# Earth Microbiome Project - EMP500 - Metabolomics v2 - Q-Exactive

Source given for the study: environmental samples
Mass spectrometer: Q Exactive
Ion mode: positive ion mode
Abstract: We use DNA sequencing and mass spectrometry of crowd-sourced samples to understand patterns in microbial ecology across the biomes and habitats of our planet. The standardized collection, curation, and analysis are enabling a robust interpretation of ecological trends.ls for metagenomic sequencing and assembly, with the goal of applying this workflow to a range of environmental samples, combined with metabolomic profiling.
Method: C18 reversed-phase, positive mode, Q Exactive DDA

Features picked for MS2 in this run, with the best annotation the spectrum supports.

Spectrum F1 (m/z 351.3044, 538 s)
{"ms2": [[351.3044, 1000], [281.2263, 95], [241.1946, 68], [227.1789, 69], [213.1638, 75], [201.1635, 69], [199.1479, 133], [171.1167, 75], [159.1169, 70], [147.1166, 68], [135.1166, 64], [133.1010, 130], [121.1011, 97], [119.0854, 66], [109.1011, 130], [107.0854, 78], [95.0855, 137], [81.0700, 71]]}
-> Best ion formula, uncertain: C26H39+. Confidence 0.83.
Peak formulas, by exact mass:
- m/z 351.3044 C26H39+ (precursor)
- m/z 281.2263 C21H29+
- m/z 241.1946 C18H25+
- m/z 227.1789 C17H23+
- m/z 213.1638 C16H21+
- m/z 201.1635 C15H21+
- m/z 199.1479 C15H19+
- m/z 171.1167 C13H15+
- m/z 159.1169 C12H15+
- m/z 147.1166 C11H15+
- m/z 119.0854 C9H11+
- m/z 109.1011 C8H13+
- m/z 107.0854 C8H11+
- m/z 95.0855 C7H11+
- m/z 81.0700 C6H9+

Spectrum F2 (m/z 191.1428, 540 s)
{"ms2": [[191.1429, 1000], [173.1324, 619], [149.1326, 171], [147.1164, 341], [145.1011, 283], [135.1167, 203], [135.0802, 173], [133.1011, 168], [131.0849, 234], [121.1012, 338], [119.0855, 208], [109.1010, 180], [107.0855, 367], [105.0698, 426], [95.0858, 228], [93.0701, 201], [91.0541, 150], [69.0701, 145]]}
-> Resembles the [M+H-2H2O]+ spectrum of Dihydrojasmonic Acid (CCCCCC1C(=O)CCC1CC(=O)O, m/z 177.1274); the precursor differs by +CH2. 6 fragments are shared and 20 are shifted. That gives C13H19O+. Likely change: one more CH2 (methylated form or homolog). The scaffold is a hypothesis.
Peak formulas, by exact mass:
- m/z 191.1429 C13H19O+ (precursor)
- m/z 173.1324 C13H17+
- m/z 149.1326 C11H17+
- m/z 147.1164 C11H15+
- m/z 145.1011 C11H13+
- m/z 135.0802 C9H11O+
- m/z 131.0849 C10H11+
- m/z 119.0855 C9H11+
- m/z 109.1010 C8H13+
- m/z 107.0855 C8H11+
- m/z 105.0698 C8H9+
- m/z 95.0858 C7H11+
- m/z 93.0701 C7H9+
- m/z 91.0541 C7H7+
- m/z 69.0701 C5H9+

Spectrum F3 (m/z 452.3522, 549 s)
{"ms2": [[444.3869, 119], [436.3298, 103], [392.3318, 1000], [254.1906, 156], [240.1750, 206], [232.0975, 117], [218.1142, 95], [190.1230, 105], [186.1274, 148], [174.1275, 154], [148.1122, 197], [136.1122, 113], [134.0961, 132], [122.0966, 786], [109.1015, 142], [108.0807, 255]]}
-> No annotation.

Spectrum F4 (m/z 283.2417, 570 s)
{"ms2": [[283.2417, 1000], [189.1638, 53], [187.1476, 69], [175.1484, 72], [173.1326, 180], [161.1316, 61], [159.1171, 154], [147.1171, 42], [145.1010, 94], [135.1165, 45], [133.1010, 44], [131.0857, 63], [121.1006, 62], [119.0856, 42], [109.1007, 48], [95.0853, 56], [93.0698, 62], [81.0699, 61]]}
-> The ion is C21H31+. Confidence 0.95.
Peak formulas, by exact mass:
- m/z 283.2417 C21H31+ (precursor)
- m/z 189.1638 C14H21+
- m/z 187.1476 C14H19+
- m/z 175.1484 C13H19+
- m/z 173.1326 C13H17+
- m/z 161.1316 C12H17+
- m/z 159.1171 C12H15+
- m/z 147.1171 C11H15+
- m/z 145.1010 C11H13+
- m/z 131.0857 C10H11+
- m/z 119.0856 C9H11+
- m/z 109.1007 C8H13+
- m/z 95.0853 C7H11+
- m/z 93.0698 C7H9+
- m/z 81.0699 C6H9+
Ranked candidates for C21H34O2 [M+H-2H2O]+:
- C=CC1CCC2C3C(O)CC4CC(O)CCC4(C)C3CCC12C: 0.15
- C=CC1CCC2C3CCC4CC(O)CCC4(C)C3CC(O)C12C: 0.09
- something else: 0.76

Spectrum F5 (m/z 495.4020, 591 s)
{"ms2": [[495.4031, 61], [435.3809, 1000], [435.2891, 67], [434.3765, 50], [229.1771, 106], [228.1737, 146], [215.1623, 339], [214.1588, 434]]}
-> No annotation.

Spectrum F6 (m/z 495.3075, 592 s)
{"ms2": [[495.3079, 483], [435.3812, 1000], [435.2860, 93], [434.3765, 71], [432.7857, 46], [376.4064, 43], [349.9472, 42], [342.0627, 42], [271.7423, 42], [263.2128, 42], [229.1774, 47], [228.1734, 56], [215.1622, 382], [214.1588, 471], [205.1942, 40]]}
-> Unknown.

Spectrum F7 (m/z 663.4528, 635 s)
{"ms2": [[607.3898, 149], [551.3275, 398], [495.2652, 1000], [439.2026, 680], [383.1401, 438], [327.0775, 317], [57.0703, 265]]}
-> Unknown.

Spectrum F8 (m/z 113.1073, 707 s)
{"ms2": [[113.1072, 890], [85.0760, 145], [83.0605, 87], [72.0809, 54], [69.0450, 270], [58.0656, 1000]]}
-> C6H13N2+; most likely C6H12N2 as [M+H]+. No structure assigned. Confidence 0.81.
Peak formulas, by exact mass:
- m/z 113.1072 C6H13N2+ (precursor)
- m/z 85.0760 C4H9N2+
- m/z 83.0605 C4H7N2+
- m/z 72.0809 C4H10N+
- m/z 69.0450 C3H5N2+
- m/z 58.0656 C3H8N+
Ranked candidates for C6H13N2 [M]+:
- cyanomethyl-ethyl-dimethylazanium, CC[N+](C)(C)CC#N: 0.15
- something else: 0.85

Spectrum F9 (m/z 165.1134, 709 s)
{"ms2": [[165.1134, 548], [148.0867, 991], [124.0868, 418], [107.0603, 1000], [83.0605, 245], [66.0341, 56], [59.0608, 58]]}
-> The ion is C8H13N4+. Confidence 1.00.
Peak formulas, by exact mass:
- m/z 165.1134 C8H13N4+ (precursor)
- m/z 148.0867 C8H10N3+
- m/z 124.0868 C6H10N3+
- m/z 107.0603 C6H7N2+
- m/z 83.0605 C4H7N2+
- m/z 66.0341 C4H4N+
- m/z 59.0608 C2H7N2+
